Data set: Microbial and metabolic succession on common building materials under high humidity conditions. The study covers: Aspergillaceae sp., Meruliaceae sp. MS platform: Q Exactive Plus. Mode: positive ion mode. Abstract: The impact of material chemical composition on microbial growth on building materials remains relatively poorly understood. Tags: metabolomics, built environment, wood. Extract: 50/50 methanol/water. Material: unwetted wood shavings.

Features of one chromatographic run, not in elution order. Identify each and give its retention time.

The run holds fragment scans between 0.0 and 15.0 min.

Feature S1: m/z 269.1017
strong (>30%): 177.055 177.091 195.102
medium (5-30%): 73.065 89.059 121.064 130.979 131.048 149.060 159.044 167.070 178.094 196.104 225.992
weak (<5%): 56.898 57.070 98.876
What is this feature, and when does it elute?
C13H17O6+; most likely C13H16O6 as [M+H]+. No structure assigned. tR 3.89 min.
Ranked candidates for C13H16O6 [M+H]+: 7% genipin 10-acetate, COC(=O)C1=COC(O)C2C(COC(C)=O)=CCC12 | 7% COC(=O)C1=COC(OC(C)=O)C2C(C=O)CCC12 | 86% something else
Annotated peaks: 57.070 = C4H9+ | 73.065 = C4H9O+ | 89.059 = C4H9O2+ | 121.064 = C8H9O+ | 131.048 = C9H7O+ | 149.060 = C9H9O2+ | 159.044 = C10H7O2+ | 167.070 = C9H11O3+ | 177.055 = C10H9O3+ (loss of C3H8O3) | 177.091 = C11H13O2+ (loss of C2H4O4) | 195.102 = C11H15O3+ (loss of C2H2O3)

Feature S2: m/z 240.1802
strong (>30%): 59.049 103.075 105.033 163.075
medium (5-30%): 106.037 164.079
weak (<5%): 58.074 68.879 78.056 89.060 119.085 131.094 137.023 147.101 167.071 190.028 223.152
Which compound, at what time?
C10H22O5, seen as [M+NH4]+; assigned to Tetraglyme, COCCOCCOCCOCCOC. Likely class: Organooxygen compounds. tR 4.62 min.
Ranked candidates for C10H22O5 [M+NH4]+: 96% Tetraglyme, COCCOCCOCCOCCOC | 4% something else
Annotated peaks: 59.049 = C3H7O+ | 103.075 = C5H11O2+ from *CCOCCOC | 119.085 = C9H11+ | 147.101 = C7H15O3+ from *CCOCCOCCOC

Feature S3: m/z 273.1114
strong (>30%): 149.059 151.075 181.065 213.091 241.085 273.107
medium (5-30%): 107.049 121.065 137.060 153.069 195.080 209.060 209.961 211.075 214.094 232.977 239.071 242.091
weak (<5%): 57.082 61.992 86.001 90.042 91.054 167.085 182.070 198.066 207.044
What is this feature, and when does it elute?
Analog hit: Rhapontigenin | COc1ccc(C=Cc2cc(O)cc(O)c2)cc1O | [M+H]+ | delta +14.0157 | +CH2. That gives C16H16O4 ([M+H]+). The formula is firmer than the structure. tR 5.94 min.
Annotated peaks: 91.054 = C7H7+ | 107.049 = C7H7O+ | 121.065 = C8H9O+ | 137.060 = C8H9O2+ | 149.059 = C9H9O2+ | 151.075 = C9H11O2+ | 153.069 = C12H9+ | 167.085 = C13H11+ | 181.065 = C13H9O+ (loss of C3H8O3) | 195.080 = C14H11O+ (loss of C2H6O3) | 209.060 = C14H9O2+ (loss of C2H8O2) | 211.075 = C14H11O2+ (loss of C2H6O2) | 213.091 = C14H13O2+ (loss of C2H4O2) | 241.085 = C15H13O3+ (loss of CH4O)

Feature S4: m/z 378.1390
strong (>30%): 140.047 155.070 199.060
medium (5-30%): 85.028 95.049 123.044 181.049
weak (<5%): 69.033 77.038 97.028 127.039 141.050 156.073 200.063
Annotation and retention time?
[M+NH4]+ of C15H20O10: Glucosyringic acid, COc1cc(C(=O)O)cc(OC)c1OC1OC(CO)C(O)C(O)C1O, or an isomer much like it. Likely class: Tannins. tR 3.72 min.
Ranked candidates for C15H20O10 [M+NH4]+: 40% Glucosyringic acid, COc1cc(C(=O)O)cc(OC)c1OC1OC(CO)C(O)C(O)C1O | 12% Benzoic acid + 1O, 2MeO, O-Hex, COc1cc(C(=O)OC2OC(CO)C(O)C(O)C2O)cc(OC)c1O | 48% something else
Annotated peaks: 85.028 = C4H5O2+ | 95.049 = C6H7O+ | 123.044 = C7H7O2+ | 140.047 = C7H8O3+• | 155.070 = C8H11O3+ | 181.049 = C9H9O4+ | 199.060 = C9H11O5+

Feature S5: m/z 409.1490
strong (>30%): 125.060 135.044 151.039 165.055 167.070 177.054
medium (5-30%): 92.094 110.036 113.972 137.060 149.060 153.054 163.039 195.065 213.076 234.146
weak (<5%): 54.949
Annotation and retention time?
C20H25O9+; most likely C20H24O9 as [M+H]+. No structure assigned. tR 5.27 min.
Ranked candidates for C20H24O9 [M+H]+: 8% COc1cc(C(=O)C(CO)Oc2ccc(C(O)C(O)CO)cc2OC)ccc1O (in silico) | 3% COc1cc(C(O)C(CO)Oc2c(OC)cc(C(=O)CO)cc2OC)ccc1O | 89% something else
Annotated peaks: 110.036 = C6H6O2+• | 125.060 = C7H9O2+ | 135.044 = C8H7O2+ | 137.060 = C8H9O2+ | 149.060 = C9H9O2+ | 151.039 = C8H7O3+ | 153.054 = C8H9O3+ | 163.039 = C9H7O3+ | 165.055 = C9H9O3+ | 167.070 = C9H11O3+ | 177.054 = C10H9O3+ | 195.065 = C10H11O4+ | 213.076 = C10H13O5+

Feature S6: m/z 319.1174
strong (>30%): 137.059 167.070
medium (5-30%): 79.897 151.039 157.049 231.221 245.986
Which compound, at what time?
C17H19O6+; most likely C17H18O6 as [M+H]+. No structure assigned. tR 4.72 min.
Annotated peaks: 137.059 = C8H9O2+ | 151.039 = C8H7O3+ | 157.049 = C7H9O4+ | 167.070 = C9H11O3+

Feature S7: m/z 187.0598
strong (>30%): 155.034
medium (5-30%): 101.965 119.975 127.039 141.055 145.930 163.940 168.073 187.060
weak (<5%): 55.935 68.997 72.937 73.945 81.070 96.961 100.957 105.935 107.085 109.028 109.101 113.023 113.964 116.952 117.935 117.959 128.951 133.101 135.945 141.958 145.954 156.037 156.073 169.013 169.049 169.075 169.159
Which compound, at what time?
C8H11O5+; most likely C8H10O5 as [M+H]+. No structure assigned. tR 5.27 min.
Ranked candidates for C8H10O5 [M+H]+: 32% methyl 2-(3-methoxy-5-oxo-2H-furan-2-yl)acetate, COC(=O)CC1OC(=O)C=C1OC | 4% methyl 5-hydroxy-4,5-dimethyl-2-oxofuran-3-carboxylate, COC(=O)C1=C(C)C(C)(O)OC1=O | 64% something else
Annotated peaks: 127.039 = C6H7O3+ (loss of C2H4O2) | 141.055 = C7H9O3+ (loss of CH2O2) | 155.034 = C7H7O4+ (loss of CH4O) | 169.049 = C8H9O4+ (loss of H2O) | 187.060 = C8H11O5+ precursor

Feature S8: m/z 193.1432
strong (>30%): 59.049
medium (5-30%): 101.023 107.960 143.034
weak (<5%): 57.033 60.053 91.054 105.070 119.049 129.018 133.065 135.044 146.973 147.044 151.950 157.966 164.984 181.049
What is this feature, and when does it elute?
C9H21O4+; most likely C9H20O4 as [M+H]+. No structure assigned. Likely class: Organooxygen compounds. tR 3.94 min.
Ranked candidates for C9H20O4 [M+H]+: 26% 2-[2-(2-hydroxypropoxy)propoxy]propan-1-ol, CC(O)COC(C)COC(C)CO | 3% 3-[3-(3-hydroxypropoxy)propoxy]propan-1-ol, OCCCOCCCOCCCO | 71% something else
Annotated peaks: 59.049 = C3H7O+

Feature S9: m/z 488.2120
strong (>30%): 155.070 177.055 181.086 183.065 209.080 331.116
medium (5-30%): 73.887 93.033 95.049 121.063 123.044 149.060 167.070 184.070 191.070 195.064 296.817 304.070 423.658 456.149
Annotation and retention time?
C22H34NO11+; most likely C22H30O11 as [M+NH4]+. No structure assigned. tR 4.83 min.
Ranked candidates for C22H30O11 [M+NH4]+: 16% COc1cc(C(O)C(CO)Oc2c(OC)cc(C(O)C(O)CO)cc2OC)cc(OC)c1O (in silico) | 84% something else
Annotated peaks: 93.033 = C6H5O+ | 95.049 = C6H7O+ | 123.044 = C7H7O2+ | 149.060 = C9H9O2+ | 155.070 = C8H11O3+ | 167.070 = C9H11O3+ | 177.055 = C10H9O3+ | 181.086 = C10H13O3+ | 183.065 = C9H11O4+ | 191.070 = C11H11O3+ | 195.064 = C10H11O4+ | 209.080 = C11H13O4+

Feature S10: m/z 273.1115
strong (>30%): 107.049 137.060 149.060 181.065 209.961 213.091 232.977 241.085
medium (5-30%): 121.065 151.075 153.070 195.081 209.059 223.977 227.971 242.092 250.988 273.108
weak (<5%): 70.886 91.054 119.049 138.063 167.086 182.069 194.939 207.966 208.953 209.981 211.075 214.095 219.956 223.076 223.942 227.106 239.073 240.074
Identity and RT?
Ion formula C16H17O4+; adduct and structure open. tR 5.59 min.
Annotated peaks: 107.049 = C7H7O+ | 121.065 = C8H9O+ | 137.060 = C8H9O2+ | 149.060 = C9H9O2+ | 151.075 = C9H11O2+ | 153.070 = C12H9+ | 181.065 = C13H9O+ (loss of C3H8O3) | 195.081 = C14H11O+ (loss of C2H6O3) | 209.059 = C14H9O2+ (loss of C2H8O2) | 213.091 = C14H13O2+ (loss of C2H4O2) | 241.085 = C15H13O3+ (loss of CH4O)

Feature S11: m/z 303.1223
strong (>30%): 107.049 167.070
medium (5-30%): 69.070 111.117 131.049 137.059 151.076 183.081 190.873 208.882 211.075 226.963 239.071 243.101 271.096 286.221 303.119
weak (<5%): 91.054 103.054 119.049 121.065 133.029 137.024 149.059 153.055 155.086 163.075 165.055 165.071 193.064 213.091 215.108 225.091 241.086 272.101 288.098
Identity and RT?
C17H19O5+; most likely C17H18O5 as [M+H]+. No structure assigned. tR 4.87 min.
Annotated peaks: 69.070 = C5H9+ | 107.049 = C7H7O+ | 131.049 = C9H7O+ | 137.059 = C8H9O2+ | 151.076 = C9H11O2+ | 167.070 = C9H11O3+ | 183.081 = C13H11O+ | 211.075 = C14H11O2+ (loss of C3H8O3) | 239.071 = C15H11O3+ (loss of C2H8O2) | 243.101 = C15H15O3+ (loss of C2H4O2) | 271.096 = C16H15O4+ (loss of CH4O) | 303.119 = C17H19O5+ precursor

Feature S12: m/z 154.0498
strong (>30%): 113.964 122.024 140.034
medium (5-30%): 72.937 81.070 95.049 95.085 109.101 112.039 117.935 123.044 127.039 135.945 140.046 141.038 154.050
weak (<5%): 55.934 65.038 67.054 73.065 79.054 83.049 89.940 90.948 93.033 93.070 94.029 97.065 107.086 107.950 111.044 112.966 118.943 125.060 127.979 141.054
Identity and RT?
C7H8NO3+; most likely C7H7NO3 as [M+H]+. No structure assigned. tR 5.17 min.
Annotated peaks: 67.054 = C5H7+ (loss of C2HNO3) | 95.049 = C6H7O+ (loss of CHNO2) | 111.044 = C6H7O2+ (loss of HNCO) | 112.039 = C5H6NO2+ (loss of C2H2O) | 122.024 = C6H4NO2+ (loss of CH4O) | 127.039 = C6H7O3+ (loss of HCN) | 140.034 = C6H6NO3+ (loss of CH2) | 154.050 = C7H8NO3+ precursor

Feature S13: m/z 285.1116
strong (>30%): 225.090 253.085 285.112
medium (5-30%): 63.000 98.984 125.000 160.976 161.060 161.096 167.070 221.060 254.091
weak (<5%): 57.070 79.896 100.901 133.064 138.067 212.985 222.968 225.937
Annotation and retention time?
Ion formula C17H17O4+; adduct and structure open. tR 5.44 min.
Annotated peaks: 161.060 = C10H9O2+ | 161.096 = C11H13O+ | 167.070 = C9H11O3+ | 221.060 = C15H9O2+ (loss of C2H8O2) | 225.090 = C15H13O2+ (loss of C2H4O2) | 253.085 = C16H13O3+ (loss of CH4O) | 285.112 = C17H17O4+ precursor

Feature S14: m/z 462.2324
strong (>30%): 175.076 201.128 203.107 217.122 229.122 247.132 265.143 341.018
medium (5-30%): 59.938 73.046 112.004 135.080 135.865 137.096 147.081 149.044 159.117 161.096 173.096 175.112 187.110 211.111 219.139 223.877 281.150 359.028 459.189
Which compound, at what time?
C21H36NO10+; most likely C21H32O10 as [M+NH4]+. No structure assigned. tR 4.24 min.
Ranked candidates for C21H32O10 [M+NH4]+: 41% dihydrophaseic acid 4-O-glucoside, CC(C=CC1(O)C2(C)COC1(C)CC(OC1OC(CO)C(O)C(O)C1O)C2)=CC(=O)O | 11% CC1C2(OC3OC(CO)C(O)C(O)C3O)CC34CC(=O)OC3(CC(O)C4C)C1(C)CO2 | 48% something else
Annotated peaks: 135.080 = C9H11O+ | 137.096 = C9H13O+ | 147.081 = C10H11O+ | 149.044 = C5H9O5+ | 159.117 = C12H15+ | 161.096 = C11H13O+ | 173.096 = C12H13O+ | 175.076 = C11H11O2+ | 175.112 = C12H15O+ | 201.128 = C14H17O+ | 203.107 = C13H15O2+ | 211.111 = C15H15O+ | 217.122 = C14H17O2+ | 219.139 = C14H19O2+ | 229.122 = C15H17O2+ | 247.132 = C15H19O3+ | 265.143 = C15H21O4+

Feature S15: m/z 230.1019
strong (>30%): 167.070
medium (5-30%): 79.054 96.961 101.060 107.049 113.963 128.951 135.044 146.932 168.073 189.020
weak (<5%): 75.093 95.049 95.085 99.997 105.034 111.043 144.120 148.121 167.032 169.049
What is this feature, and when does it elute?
Ion formula C10H16NO5+; adduct and structure open. tR 3.98 min.
Annotated peaks: 79.054 = C6H7+ | 95.049 = C6H7O+ | 95.085 = C7H11+ | 101.060 = C5H9O2+ | 107.049 = C7H7O+ | 111.043 = C6H7O2+ | 135.044 = C8H7O2+ (loss of C2H9NO3) | 167.070 = C9H11O3+ (loss of CH5NO2) | 169.049 = C8H9O4+ (loss of C2H7NO)

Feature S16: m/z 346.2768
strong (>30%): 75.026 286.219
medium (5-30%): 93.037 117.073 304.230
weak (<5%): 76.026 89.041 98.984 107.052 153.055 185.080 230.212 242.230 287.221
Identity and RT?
Formula C19H39NO2S ([M+H]+), rings plus double bonds: 1. No structure assigned. tR 3.65 min.
Annotated peaks: 75.026 = C3H7S+ | 93.037 = C3H9OS+ | 117.073 = C6H13S+ | 230.212 = C13H28NO2+ | 286.219 = C16H32NOS+ (loss of C3H8O) | 304.230 = C16H34NO2S+ (loss of C3H6)
